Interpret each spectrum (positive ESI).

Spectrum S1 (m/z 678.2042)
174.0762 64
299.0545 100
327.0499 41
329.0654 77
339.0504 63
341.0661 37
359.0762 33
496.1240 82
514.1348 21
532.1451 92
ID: Ion C31H36NO16+, likely [M+H]+ of C31H35NO16; structure open. It comes off at 2.9 min.
Peaks: 174.0762 C7H12NO4+ | 299.0545 C16H11O6+ | 327.0499 C17H11O7+ | 329.0654 C17H13O7+ | 339.0504 C18H11O7+ | 341.0661 C18H13O7+ | 359.0762 C18H15O8+ | 496.1240 C25H22NO10+ | 514.1348 C25H24NO11+ | 532.1451 C25H26NO12+

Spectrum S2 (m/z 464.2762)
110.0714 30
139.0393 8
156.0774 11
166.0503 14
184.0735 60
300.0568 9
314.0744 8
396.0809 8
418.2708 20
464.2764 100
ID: Level 3: LPC 14:2 | C22H42NO7P | [M+H]+. It comes off at 3.2 min.
Peaks: 139.0393 C7H7O3+ | 166.0503 C8H8NO3+ | 184.0735 C5H15NO4P+ | 418.2708 C21H41NO5P+ (loss of CH2O2) | 464.2764 C22H43NO7P+ (precursor)

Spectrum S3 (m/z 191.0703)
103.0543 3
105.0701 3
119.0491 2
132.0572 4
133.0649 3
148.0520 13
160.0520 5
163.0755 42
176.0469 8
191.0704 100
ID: [M+H-H2O]+ of 3,4-Dimethoxycinnamic acid (C11H12O4); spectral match. O=C(O)C=Cc1ccc(OC)c(OC)c1. Belongs to Phenylpropanoids and polyketides / Cinnamic acids and derivatives. It comes off at 2.5 min.
Peaks: 103.0543 C8H7+ (loss of C3H4O3) | 105.0701 C8H9+ (loss of C3H2O3) | 119.0491 C8H7O+ (loss of C3H4O2) | 133.0649 C9H9O+ (loss of C2H2O2) | 148.0520 C9H8O2+• | 160.0520 C10H8O2+• | 163.0755 C10H11O2+ (loss of CO) | 176.0469 C10H8O3+• | 191.0704 C11H11O3+ (precursor)

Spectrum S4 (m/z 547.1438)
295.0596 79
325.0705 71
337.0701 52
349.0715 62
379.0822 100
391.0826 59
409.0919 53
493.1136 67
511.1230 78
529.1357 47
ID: Ion formula C26H27O13+; adduct and structure open. Class: Flavonoids. It comes off at 2.9 min.
Peaks: 295.0596 C17H11O5+ | 325.0705 C18H13O6+ | 337.0701 C19H13O6+ | 349.0715 C20H13O6+ | 379.0822 C21H15O7+ | 409.0919 C22H17O8+ | 493.1136 C26H21O10+ (loss of 3 H2O) | 511.1230 C26H23O11+ (loss of 2 H2O) | 529.1357 C26H25O12+ (loss of H2O)

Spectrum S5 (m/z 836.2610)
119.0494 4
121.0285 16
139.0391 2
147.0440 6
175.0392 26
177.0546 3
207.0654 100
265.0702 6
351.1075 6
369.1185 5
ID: Ion C38H46NO20+, likely [M+NH4]+ of C38H42O20; structure open. It comes off at 2.9 min.
Possible structures for C38H42O20 [M+NH4]+ (probability): COc1cc(C=CC(=O)OCC2OC(OCC3OC(OC4=Cc5c(O)cc(O)cc5OC4c4ccc(O)c(O)c4)C(O)C(O)C3O)C(O)C(O)C2O)cc(OC)c1O, p=7% | COc1cc(C=CC(=O)OC2C(COC3OC(CO)C(O)C(O)C3O)OC(OC3=Cc4c(O)cc(O)cc4OC3c3ccc(O)c(O)c3)C(O)C2O)cc(OC)c1O, p=5% | not listed, p=88%
Peaks: 119.0494 C8H7O+ | 121.0285 C7H5O2+ | 147.0440 C9H7O2+ | 175.0392 C10H7O3+ | 207.0654 C11H11O4+ | 265.0702 C13H13O6+ | 351.1075 C17H19O8+ | 369.1185 C17H21O9+

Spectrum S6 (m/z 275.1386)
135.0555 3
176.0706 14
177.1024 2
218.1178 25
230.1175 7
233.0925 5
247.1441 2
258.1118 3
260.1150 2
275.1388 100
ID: Ion C15H19N2O3+, likely [M+H]+ of C15H18N2O3; structure open. It comes off at 2.5 min.
Peaks: 135.0555 C7H7N2O+ | 176.0706 C10H10NO2+ (loss of C5H9NO) | 177.1024 C10H13N2O+ (loss of C5H6O2) | 218.1178 C13H16NO2+ (loss of C2H3NO) | 230.1175 C14H16NO2+ (loss of CH3NO) | 233.0925 C12H13N2O3+ (loss of C3H6) | 247.1441 C14H19N2O2+ (loss of CO) | 258.1118 C15H16NO3+ (loss of NH3) | 275.1388 C15H19N2O3+ (precursor)

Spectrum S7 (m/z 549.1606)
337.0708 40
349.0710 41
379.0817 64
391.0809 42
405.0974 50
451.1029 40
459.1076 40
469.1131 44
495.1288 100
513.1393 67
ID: Level 3: related to the [M+H]+ ion of Isoviolanthin, CC1OC(c2c(O)c(C3OC(CO)C(O)C(O)C3O)c3oc(-c4ccc(O)cc4)cc(=O)c3c2O)C(O)C(O)C1O, with -CH2O (-30.0106 Da). So [M+H]+ of C26H28O13. Treat the relationship as a lead only. It comes off at 2.7 min.
Peaks: 337.0708 C19H13O6+ | 405.0974 C23H17O7+ | 451.1029 C24H19O9+ (loss of C2H10O4) | 459.1076 C26H19O8+ (loss of H10O5) | 469.1131 C24H21O10+ (loss of C2H8O3) | 495.1288 C26H23O10+ (loss of 3 H2O) | 513.1393 C26H25O11+ (loss of 2 H2O)

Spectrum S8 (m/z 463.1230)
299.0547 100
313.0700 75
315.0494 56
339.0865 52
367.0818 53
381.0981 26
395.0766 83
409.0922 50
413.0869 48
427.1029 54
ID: Ion formula C22H23O11+; adduct and structure open. It comes off at 3.0 min.
Peaks: 299.0547 C16H11O6+ | 313.0700 C17H13O6+ | 315.0494 C16H11O7+ | 339.0865 C19H15O6+ | 367.0818 C20H15O7+ (loss of C2H8O4) | 381.0981 C21H17O7+ (loss of CH6O4) | 395.0766 C21H15O8+ (loss of CH8O3) | 409.0922 C22H17O8+ (loss of 3 H2O) | 413.0869 C21H17O9+ (loss of CH6O2) | 427.1029 C22H19O9+ (loss of 2 H2O)

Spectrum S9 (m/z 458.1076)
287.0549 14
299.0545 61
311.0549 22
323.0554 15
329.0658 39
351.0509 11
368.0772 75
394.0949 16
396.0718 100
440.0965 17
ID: Tentative composition C22H20NO10+. It comes off at 2.8 min.
Peaks: 287.0549 C15H11O6+ | 299.0545 C16H11O6+ | 311.0549 C17H11O6+ | 323.0554 C18H11O6+ | 329.0658 C17H13O7+ | 351.0509 C19H11O7+ | 368.0772 C19H14NO7+ (loss of C3H6O3) | 396.0718 C20H14NO8+ (loss of C2H6O2) | 440.0965 C22H18NO9+ (loss of H2O)

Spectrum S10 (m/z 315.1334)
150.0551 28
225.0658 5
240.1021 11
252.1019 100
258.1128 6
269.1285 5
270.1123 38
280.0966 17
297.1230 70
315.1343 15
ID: Ion C17H19N2O4+, likely [M+H]+ of C17H18N2O4; structure open. It comes off at 2.7 min.
Peaks: 150.0551 C8H8NO2+ | 225.0658 C13H9N2O2+ (loss of C4H10O2) | 240.1021 C15H14NO2+ (loss of C2H5NO2) | 252.1019 C16H14NO2+ (loss of CH5NO2) | 258.1128 C15H16NO3+ (loss of C2H3NO) | 269.1285 C16H17N2O2+ (loss of CH2O2) | 270.1123 C16H16NO3+ (loss of CH3NO) | 280.0966 C17H14NO3+ (loss of H2O + NH3) | 297.1230 C17H17N2O3+ (loss of H2O) | 315.1343 C17H19N2O4+ (precursor)

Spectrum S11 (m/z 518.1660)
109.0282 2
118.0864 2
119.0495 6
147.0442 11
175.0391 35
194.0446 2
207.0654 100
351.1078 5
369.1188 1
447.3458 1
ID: Ion formula C25H28NO11+; adduct and structure open. Class: Organooxygen compounds. It comes off at 2.7 min.
Peaks: 119.0495 C8H7O+ | 147.0442 C9H7O2+ | 175.0391 C10H7O3+ | 207.0654 C11H11O4+ | 351.1078 C17H19O8+

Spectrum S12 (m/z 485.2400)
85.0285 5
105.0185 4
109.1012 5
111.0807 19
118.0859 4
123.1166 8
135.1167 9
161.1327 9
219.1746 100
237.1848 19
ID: Ion formula C24H37O10+; adduct and structure open. Class: Prenol lipids. It comes off at 3.2 min.
Peaks: 85.0285 C4H5O2+ | 105.0185 C3H5O4+ | 109.1012 C8H13+ | 111.0807 C7H11O+ | 123.1166 C9H15+ | 135.1167 C10H15+ | 161.1327 C12H17+ | 219.1746 C15H23O+ | 237.1848 C15H25O2+

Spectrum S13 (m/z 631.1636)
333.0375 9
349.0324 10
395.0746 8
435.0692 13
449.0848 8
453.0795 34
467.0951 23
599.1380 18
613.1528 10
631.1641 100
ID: Ion C28H32NaO15+, likely [M+Na]+ of C28H32O15; structure open. It comes off at 3.0 min.
Peaks: 333.0375 C17H10NaO6+ | 349.0324 C17H10NaO7+ | 435.0692 C21H16NaO9+ | 449.0848 C22H18NaO9+ | 453.0795 C21H18NaO10+ | 467.0951 C22H20NaO10+ | 599.1380 C27H28NaO14+ (loss of CH4O) | 613.1528 C28H30NaO14+ (loss of H2O) | 631.1641 C28H32NaO15+ (precursor)

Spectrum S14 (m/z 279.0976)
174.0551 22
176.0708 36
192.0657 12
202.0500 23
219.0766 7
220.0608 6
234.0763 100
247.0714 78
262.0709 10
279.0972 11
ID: Ion formula C13H15N2O5+; adduct and structure open. It comes off at 2.9 min.
Peaks: 174.0551 C10H8NO2+ | 176.0708 C10H10NO2+ | 192.0657 C10H10NO3+ (loss of C3H5NO2) | 202.0500 C11H8NO3+ (loss of C2H7NO2) | 219.0766 C11H11N2O3+ (loss of C2H4O2) | 220.0608 C11H10NO4+ (loss of C2H5NO) | 234.0763 C12H12NO4+ (loss of CH3NO) | 247.0714 C12H11N2O4+ (loss of CH4O) | 262.0709 C13H12NO5+ (loss of NH3) | 279.0972 C13H15N2O5+ (precursor)

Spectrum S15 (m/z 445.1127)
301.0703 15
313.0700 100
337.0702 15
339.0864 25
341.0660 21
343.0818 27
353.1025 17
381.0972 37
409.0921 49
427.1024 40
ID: Ion formula C22H21O10+; adduct and structure open. Class: Flavonoids. It comes off at 3.2 min.
Peaks: 301.0703 C16H13O6+ | 313.0700 C17H13O6+ | 337.0702 C19H13O6+ | 339.0864 C19H15O6+ | 341.0660 C18H13O7+ | 343.0818 C18H15O7+ | 353.1025 C20H17O6+ (loss of C2H4O4) | 381.0972 C21H17O7+ (loss of CH2O2 + H2O) | 409.0921 C22H17O8+ (loss of 2 H2O) | 427.1024 C22H19O9+ (loss of H2O)

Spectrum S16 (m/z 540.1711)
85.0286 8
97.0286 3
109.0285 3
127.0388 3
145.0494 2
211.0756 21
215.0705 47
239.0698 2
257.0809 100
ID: Ion C24H30NO13+, likely [M+NH4]+ of C24H26O13; structure open. It comes off at 2.7 min.
Peaks: 85.0286 C4H5O2+ | 211.0756 C14H11O2+ | 215.0705 C13H11O3+ | 257.0809 C15H13O4+

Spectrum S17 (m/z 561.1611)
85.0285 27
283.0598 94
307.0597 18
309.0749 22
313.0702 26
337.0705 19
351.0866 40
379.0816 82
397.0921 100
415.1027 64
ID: [M+H]+ of C27H28O13: cassiaoccidentalin A, CC1OC(c2c(O)cc3oc(-c4ccc(O)cc4)cc(=O)c3c2O)C(OC2OC(C)C(O)C(O)C2O)C(=O)C1O, or an isomer much like it. Class: Flavonoids. It comes off at 3.1 min.
Possible structures for C27H28O13 [M+H]+ (probability): cassiaoccidentalin A, CC1OC(c2c(O)cc3oc(-c4ccc(O)cc4)cc(=O)c3c2O)C(OC2OC(C)C(O)C(O)C2O)C(=O)C1O, p=17% | CC1OC(c2c(O)cc(O)c3c(=O)cc(-c4ccc(O)cc4)oc23)C(OC2OC(C)C(O)C(O)C2O)C(=O)C1O, p=4% | not listed, p=79%
Peaks: 85.0285 C4H5O2+ | 283.0598 C16H11O5+ | 307.0597 C18H11O5+ | 309.0749 C18H13O5+ | 313.0702 C17H13O6+ | 337.0705 C19H13O6+ | 351.0866 C20H15O6+ | 379.0816 C21H15O7+ | 397.0921 C21H17O8+ | 415.1027 C21H19O9+

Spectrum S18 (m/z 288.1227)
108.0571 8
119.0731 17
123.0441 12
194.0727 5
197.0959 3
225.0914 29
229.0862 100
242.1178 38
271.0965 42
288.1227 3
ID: Ion formula C16H18NO4+; adduct and structure open. It comes off at 2.9 min.
Peaks: 119.0731 C8H9N+• | 123.0441 C7H7O2+ | 225.0914 C15H13O2+ (loss of CH5NO2) | 229.0862 C14H13O3+ (loss of C2H5NO) | 242.1178 C15H16NO2+ (loss of CH2O2) | 271.0965 C16H15O4+ (loss of NH3) | 288.1227 C16H18NO4+ (precursor)

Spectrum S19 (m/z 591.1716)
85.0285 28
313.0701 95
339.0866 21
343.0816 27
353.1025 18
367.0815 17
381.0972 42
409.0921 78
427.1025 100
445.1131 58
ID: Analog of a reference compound (CC1OC(c2c(O)cc3oc(-c4ccc(O)cc4)cc(=O)c3c2O)C(OC2OC(C)C(O)C(O)C2O)C(O)C1=O); mass difference +30.0106, +CH2O. Likely C28H30O14, observed as [M+H]+. The formula is firmer than the structure. It comes off at 3.2 min.
Peaks: 85.0285 C4H5O2+ | 313.0701 C17H13O6+ | 339.0866 C19H15O6+ | 343.0816 C18H15O7+ | 353.1025 C20H17O6+ | 381.0972 C21H17O7+ | 409.0921 C22H17O8+ | 427.1025 C22H19O9+ | 445.1131 C22H21O10+

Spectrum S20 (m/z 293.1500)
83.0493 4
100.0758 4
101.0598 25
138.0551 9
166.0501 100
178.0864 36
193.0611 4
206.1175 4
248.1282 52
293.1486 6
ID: Ion C15H21N2O4+, likely [M+H]+ of C15H20N2O4; structure open. It comes off at 2.8 min.
Possible structures for C15H20N2O4 [M+H]+ (probability): Bripiodionen, CC(C)C1OC(=C2C(=O)C(CC(N)=O)N=C2O)C=CC1C, p=39% | Epiderstatin, CC1CC(C)C(O)=NC1=CC(=O)CC1CC(=O)N=C(O)C1, p=3% | not listed, p=58%
Peaks: 83.0493 C5H7O+ | 101.0598 C5H9O2+ | 138.0551 C7H8NO2+ | 166.0501 C8H8NO3+ | 178.0864 C10H12NO2+ | 193.0611 C9H9N2O3+ | 206.1175 C12H16NO2+ (loss of C3H5NO2) | 248.1282 C14H18NO3+ (loss of CH3NO) | 293.1486 C15H21N2O4+ (precursor)

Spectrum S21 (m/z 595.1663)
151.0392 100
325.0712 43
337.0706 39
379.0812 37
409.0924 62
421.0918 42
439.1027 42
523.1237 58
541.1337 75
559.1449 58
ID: Ion formula C27H31O15+; adduct and structure open. It comes off at 2.6 min.
Peaks: 151.0392 C8H7O3+ | 325.0712 C18H13O6+ | 337.0706 C19H13O6+ | 523.1237 C27H23O11+ (loss of H8O4) | 541.1337 C27H25O12+ (loss of 3 H2O) | 559.1449 C27H27O13+ (loss of 2 H2O)

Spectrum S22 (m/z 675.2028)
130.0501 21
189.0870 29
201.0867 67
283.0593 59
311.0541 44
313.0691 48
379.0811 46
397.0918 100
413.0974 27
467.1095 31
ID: C23H39N4O17S+ fits the precursor and fragments; [M+H]+ of C23H38N4O17S. Structure not assigned. It comes off at 2.7 min.
Peaks: 130.0501 C5H8NO3+ | 189.0870 C7H13N2O4+ | 201.0867 C8H13N2O4+ | 379.0811 C13H19N2O9S+

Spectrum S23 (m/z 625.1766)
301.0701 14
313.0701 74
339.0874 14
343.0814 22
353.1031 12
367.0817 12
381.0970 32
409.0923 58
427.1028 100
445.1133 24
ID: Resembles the [M+H]+ spectrum of Anomaloflavone (COc1ccc(-c2cc(=O)c3c(O)c(C4OC(CO)C(O)C(OC5OC(CO)C(O)C(O)C5O)C4O)c(O)cc3o2)cc1, m/z 609.1814); the precursor differs by +O. Ion C28H33O16+, neutral C28H32O16. Probably an extra oxygen (hydroxylated or oxidized form); the site is not known. The link is tentative. It comes off at 2.6 min.
Peaks: 301.0701 C16H13O6+ | 313.0701 C17H13O6+ | 339.0874 C19H15O6+ | 343.0814 C18H15O7+ | 353.1031 C20H17O6+ | 367.0817 C20H15O7+ | 381.0970 C21H17O7+ | 427.1028 C22H19O9+ | 445.1133 C22H21O10+

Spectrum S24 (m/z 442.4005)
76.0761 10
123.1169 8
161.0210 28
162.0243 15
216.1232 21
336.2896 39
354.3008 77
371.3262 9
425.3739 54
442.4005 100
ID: Ion C25H52N3O3+, likely [M+H]+ of C25H51N3O3; structure open. It comes off at 3.1 min.
Peaks: 76.0761 C3H10NO+ | 123.1169 C9H15+ | 354.3008 C21H40NO3+ (loss of C4H12N2) | 371.3262 C21H43N2O3+ (loss of C4H9N) | 425.3739 C25H49N2O3+ (loss of NH3) | 442.4005 C25H52N3O3+ (precursor)

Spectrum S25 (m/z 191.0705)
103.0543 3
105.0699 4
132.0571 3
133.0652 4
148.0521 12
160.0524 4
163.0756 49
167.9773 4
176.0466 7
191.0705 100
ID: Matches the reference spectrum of 3,4-Dimethoxycinnamic acid. Formula C11H12O4, ion [M+H-H2O]+, structure COc1ccc(C=CC(=O)O)cc1OC. It comes off at 3.1 min.
Peaks: 103.0543 C8H7+ (loss of C3H4O3) | 105.0699 C8H9+ (loss of C3H2O3) | 133.0652 C9H9O+ (loss of C2H2O2) | 148.0521 C9H8O2+• | 163.0756 C10H11O2+ (loss of CO) | 176.0466 C10H8O3+• | 191.0705 C11H11O3+ (precursor)

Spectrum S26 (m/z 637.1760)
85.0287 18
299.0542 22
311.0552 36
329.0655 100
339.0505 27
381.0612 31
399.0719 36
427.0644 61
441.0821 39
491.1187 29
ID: Ion C29H33O16+, likely [M+H]+ of C29H32O16; structure open. It comes off at 3.2 min.
Peaks: 85.0287 C4H5O2+ | 299.0542 C16H11O6+ | 311.0552 C17H11O6+ | 329.0655 C17H13O7+ | 339.0505 C18H11O7+ | 381.0612 C20H13O8+ | 399.0719 C20H15O9+ | 427.0644 C21H15O10+ | 441.0821 C22H17O10+ | 491.1187 C23H23O12+

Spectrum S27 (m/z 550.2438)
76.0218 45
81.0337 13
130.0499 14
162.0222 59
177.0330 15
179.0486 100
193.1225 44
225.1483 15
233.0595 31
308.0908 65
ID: Ion C23H40N3O10S+, likely [M+H]+ of C23H39N3O10S; structure open. It comes off at 2.8 min.
Peaks: 76.0218 C2H6NS+ | 81.0337 C5H5O+ | 130.0499 C5H8NO3+ | 162.0222 C5H8NO3S+ | 193.1225 C12H17O2+ | 225.1483 C13H21O3+ | 308.0908 C10H18N3O6S+

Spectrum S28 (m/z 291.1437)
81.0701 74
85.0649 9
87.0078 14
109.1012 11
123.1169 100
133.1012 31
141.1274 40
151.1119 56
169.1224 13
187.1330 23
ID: Ion C13H23O7+, likely [M+H]+ of C13H22O7; structure open. It comes off at 3.0 min.
Peaks: 81.0701 C6H9+ | 85.0649 C5H9O+ | 87.0078 C3H3O3+ | 109.1012 C8H13+ | 123.1169 C9H15+ | 133.1012 C10H13+ | 141.1274 C9H17O+ | 151.1119 C10H15O+ | 169.1224 C10H17O2+ | 187.1330 C10H19O3+

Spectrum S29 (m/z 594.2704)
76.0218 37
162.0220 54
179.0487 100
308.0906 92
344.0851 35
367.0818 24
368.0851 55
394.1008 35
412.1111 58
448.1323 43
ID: Ion C25H44N3O11S+, likely [M+H]+ of C25H43N3O11S; structure open. Class: Carboxylic acids and derivatives. It comes off at 3.1 min.
Peaks: 76.0218 C2H6NS+ | 162.0220 C5H8NO3S+ | 344.0851 C13H16N2O9+• | 367.0818 C12H19N2O9S+

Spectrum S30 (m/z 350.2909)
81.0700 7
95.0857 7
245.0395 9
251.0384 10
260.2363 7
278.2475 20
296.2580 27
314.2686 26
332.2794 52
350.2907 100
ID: Ion C18H40NO5+, likely [M+H]+ of C18H39NO5; structure open. It comes off at 2.7 min.
Peaks: 81.0700 C6H9+ | 95.0857 C7H11+ | 260.2363 C18H30N+ (loss of H10O5) | 278.2475 C18H32NO+ (loss of H8O4) | 296.2580 C18H34NO2+ (loss of 3 H2O) | 314.2686 C18H36NO3+ (loss of 2 H2O) | 332.2794 C18H38NO4+ (loss of H2O) | 350.2907 C18H40NO5+ (precursor)

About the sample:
Organism: Zea mays
Instrument: Q-Exactive
Preparation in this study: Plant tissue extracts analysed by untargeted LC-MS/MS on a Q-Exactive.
Treatment: uninoculated control
Material: sprout
Time: time point T4
Title: Corn Time Laps II
